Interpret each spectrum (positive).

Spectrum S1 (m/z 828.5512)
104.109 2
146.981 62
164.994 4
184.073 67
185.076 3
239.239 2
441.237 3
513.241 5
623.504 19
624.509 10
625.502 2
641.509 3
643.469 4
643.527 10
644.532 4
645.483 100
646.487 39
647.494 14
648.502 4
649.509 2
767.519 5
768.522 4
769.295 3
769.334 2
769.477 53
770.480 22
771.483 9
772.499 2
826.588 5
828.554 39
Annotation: Composition C46H80NNaO8P+; not identified further. Likely class: Glycerophospholipids. Estimated probability 0.98. RT 456 s.
Assigned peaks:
- 828.554 precursor
- 769.477 C43H71NaO8P+ (loss of C3H9N)
- 146.981 C2H5NaO4P+

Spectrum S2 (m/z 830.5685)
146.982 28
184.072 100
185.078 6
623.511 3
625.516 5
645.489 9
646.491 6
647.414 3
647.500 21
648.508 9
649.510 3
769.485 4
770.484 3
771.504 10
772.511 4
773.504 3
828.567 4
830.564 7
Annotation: Composition C46H82NNaO8P+; not identified further. Likely class: Glycerophospholipids. Estimated probability 0.94. RT 472 s.
Assigned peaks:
- 830.564 precursor
- 146.982 C2H5NaO4P+

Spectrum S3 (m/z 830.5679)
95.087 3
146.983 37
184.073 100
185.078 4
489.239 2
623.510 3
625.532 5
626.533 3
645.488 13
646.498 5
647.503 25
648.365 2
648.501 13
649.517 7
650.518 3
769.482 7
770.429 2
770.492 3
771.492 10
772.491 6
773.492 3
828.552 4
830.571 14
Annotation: Composition C46H82NNaO8P+; not identified further. Likely class: Glycerophospholipids. Estimated probability 0.94. RT 473 s.
Assigned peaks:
- 830.571 precursor
- 772.491 C42H72NNaO8P+ (loss of C4H10)
- 771.492 C43H73NaO8P+ (loss of C3H9N)

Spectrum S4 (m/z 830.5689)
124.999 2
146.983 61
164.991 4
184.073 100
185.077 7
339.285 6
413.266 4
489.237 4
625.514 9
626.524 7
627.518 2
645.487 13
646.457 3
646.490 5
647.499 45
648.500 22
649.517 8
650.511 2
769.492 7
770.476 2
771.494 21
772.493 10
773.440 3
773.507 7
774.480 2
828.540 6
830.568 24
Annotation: Composition C46H82NNaO8P+; not identified further. Likely class: Glycerophospholipids. Estimated probability 0.94. RT 477 s.
Assigned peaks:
- 830.568 precursor
- 773.507 C43H75NaO8P+ (loss of C3H7N)
- 771.494 C43H73NaO8P+ (loss of C3H9N)
- 339.285 C19H40NaO3+

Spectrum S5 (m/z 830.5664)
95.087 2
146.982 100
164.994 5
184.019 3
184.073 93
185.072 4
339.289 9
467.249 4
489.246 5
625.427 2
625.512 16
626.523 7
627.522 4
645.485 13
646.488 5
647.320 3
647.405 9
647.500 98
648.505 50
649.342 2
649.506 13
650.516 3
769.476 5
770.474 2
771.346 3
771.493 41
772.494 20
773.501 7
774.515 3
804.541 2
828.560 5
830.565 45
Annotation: Composition C46H82NNaO8P+; not identified further. Estimated probability 0.94. RT 479 s.
Assigned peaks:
- 830.565 precursor
- 773.501 C43H75NaO8P+ (loss of C3H7N)
- 771.493 C43H73NaO8P+ (loss of C3H9N)
- 146.982 C2H5NaO4P+

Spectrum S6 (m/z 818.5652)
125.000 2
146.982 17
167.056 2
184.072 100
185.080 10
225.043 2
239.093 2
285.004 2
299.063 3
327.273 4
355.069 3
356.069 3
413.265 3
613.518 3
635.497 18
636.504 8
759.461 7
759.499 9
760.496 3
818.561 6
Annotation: Composition C45H82NNaO8P+; not identified further. Likely class: Glycerophospholipids. Estimated probability 0.94. RT 517 s.
Assigned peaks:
- 818.561 precursor
- 636.504 C36H72NNaO4P+
- 185.080 C9H13O4+
- 146.982 C2H5NaO4P+

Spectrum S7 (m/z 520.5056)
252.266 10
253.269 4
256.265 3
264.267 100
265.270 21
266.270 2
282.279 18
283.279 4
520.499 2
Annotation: Head-group and chain ions give ceramide: Cer 18:1;O2/16:0, C34H67NO3, [M+H-H2O]+. Double-bond positions are not determined. RT 563 s.
Assigned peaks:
- 282.279 C18H36NO+
- 264.267 C18H34N+
- 252.266 C17H34N+

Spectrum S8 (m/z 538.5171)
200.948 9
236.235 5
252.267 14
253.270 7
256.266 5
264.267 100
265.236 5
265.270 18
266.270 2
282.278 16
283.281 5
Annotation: ceramide; Cer 18:1;O2/16:0; C34H67NO3; [M+H]+. Double-bond positions are not determined. RT 571 s.
Assigned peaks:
- 282.278 C18H36NO+
- 264.267 C18H34N+
- 252.267 C17H34N+
- 236.235 C16H30N+

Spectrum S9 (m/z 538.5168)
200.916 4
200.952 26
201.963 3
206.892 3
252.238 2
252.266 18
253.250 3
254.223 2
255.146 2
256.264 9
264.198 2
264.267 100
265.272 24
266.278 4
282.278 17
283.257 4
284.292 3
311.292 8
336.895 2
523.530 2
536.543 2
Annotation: [M+H]+ of Cer 18:1;O2/16:0, C34H67NO3 (rule-based lipid annotation). RT 573 s.
Assigned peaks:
- 311.292 C20H39O2+
- 282.278 C18H36NO+
- 264.267 C18H34N+
- 256.264 C16H34NO+
- 252.266 C17H34N+

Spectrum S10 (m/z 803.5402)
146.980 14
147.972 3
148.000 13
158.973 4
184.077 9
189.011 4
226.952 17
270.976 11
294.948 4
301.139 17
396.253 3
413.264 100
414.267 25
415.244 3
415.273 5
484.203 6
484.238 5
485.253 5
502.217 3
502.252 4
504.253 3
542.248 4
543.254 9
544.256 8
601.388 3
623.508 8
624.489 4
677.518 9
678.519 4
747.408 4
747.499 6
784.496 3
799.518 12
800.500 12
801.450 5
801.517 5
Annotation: Composition C48H76NaO8+; not identified further. Estimated probability 0.93. RT 602 s.
Assigned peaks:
- 677.518 C44H69O5+
- 301.139 C16H22NaO4+

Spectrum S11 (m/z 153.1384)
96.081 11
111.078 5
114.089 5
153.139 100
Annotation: Composition C9H17N2+; not identified further. Estimated probability 1.00. RT 645 s.
Assigned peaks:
- 153.139 precursor
- 96.081 C6H10N+ (loss of C3H7N)

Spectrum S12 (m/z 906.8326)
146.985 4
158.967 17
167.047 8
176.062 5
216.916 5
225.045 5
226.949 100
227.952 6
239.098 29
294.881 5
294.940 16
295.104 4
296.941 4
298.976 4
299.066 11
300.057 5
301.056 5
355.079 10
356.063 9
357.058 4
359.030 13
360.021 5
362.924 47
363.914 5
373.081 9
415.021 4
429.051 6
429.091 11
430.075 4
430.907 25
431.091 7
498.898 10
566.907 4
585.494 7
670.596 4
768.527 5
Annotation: No annotation. RT 692 s.

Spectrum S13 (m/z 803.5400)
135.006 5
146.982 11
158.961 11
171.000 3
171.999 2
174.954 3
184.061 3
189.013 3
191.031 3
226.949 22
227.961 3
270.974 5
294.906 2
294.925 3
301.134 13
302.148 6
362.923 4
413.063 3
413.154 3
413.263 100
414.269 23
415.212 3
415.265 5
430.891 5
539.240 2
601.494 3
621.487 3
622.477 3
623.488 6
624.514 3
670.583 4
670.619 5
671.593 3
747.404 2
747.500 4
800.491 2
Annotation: Composition C48H76NaO8+; not identified further. Estimated probability 0.97. RT 702 s.
Assigned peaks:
- 413.263 C24H38NaO4+
- 135.006 C5H4NaO3+

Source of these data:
Source given for the study: animalia
Acquired on: maXis
Preparation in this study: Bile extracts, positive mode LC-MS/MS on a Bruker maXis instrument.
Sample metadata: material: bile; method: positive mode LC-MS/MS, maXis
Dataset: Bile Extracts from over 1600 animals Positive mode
Tags: Bile Acids, Animals, Bile Salts
